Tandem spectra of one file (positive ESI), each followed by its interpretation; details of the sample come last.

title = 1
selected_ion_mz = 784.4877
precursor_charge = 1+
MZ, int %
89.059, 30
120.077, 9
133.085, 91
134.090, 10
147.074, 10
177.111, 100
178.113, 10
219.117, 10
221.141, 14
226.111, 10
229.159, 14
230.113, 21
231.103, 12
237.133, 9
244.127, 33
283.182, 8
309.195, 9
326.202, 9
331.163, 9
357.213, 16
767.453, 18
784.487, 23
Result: C34H70O18, seen as [M+NH4]+; assigned to HO-PEG17-OH, OCCOCCOCCOCCOCCOCCOCCOCCOCCOCCOCCOCCOCCOCCOCCOCCOCCO. Observed at 213 s.
Candidates for C34H70O18 [M+NH4]+, with the chance of each: 1.00 HO-PEG17-OH, OCCOCCOCCOCCOCCOCCOCCOCCOCCOCCOCCOCCOCCOCCOCCOCCOCCO | 0.00 not listed

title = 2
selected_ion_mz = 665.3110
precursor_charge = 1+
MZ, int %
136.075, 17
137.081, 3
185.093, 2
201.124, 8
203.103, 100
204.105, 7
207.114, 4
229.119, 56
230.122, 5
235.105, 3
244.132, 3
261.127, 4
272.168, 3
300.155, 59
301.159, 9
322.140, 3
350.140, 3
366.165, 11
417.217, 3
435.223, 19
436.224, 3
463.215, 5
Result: Likely formula C30H44N6O11 ([M+H]+, ion C30H45N6O11+). Class: Polypeptides. Observed at 163 s.
Candidates for C30H44N6O11 [M+H]+, with the chance of each: 0.17 CC(C)CC(N)C(=O)NC(CC(=O)O)C(=O)NC(C)C(=O)NC(Cc1ccc(O)cc1)C(=O)N1CCCC1C(=O)NC(CO)C(=O)O (in silico) | 0.83 not listed

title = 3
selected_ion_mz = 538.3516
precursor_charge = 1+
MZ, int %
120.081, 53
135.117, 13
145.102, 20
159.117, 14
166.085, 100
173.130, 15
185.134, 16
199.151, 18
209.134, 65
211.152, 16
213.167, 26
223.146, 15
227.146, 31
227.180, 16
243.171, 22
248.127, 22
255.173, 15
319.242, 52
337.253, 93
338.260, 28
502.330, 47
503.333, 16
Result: Peaks explained: 337.253 C24H33O+, 209.134 C16H17+, 166.085 C9H12NO2+, 120.081 C8H10N+. The ion is C33H48NO5+. Observed at 335 s.

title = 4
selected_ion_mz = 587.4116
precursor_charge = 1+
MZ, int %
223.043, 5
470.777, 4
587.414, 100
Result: Likely formula C30H60O9 ([M+Na]+, ion C30H60NaO9+). This ion alone may not settle the call. Observed at 514 s.

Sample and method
Acquired on: maXis
Sample: treatment: Phenalanocholic acid; setting: bioreactor; time: 12 h
Study: Bile Acid Bioreactor Samples
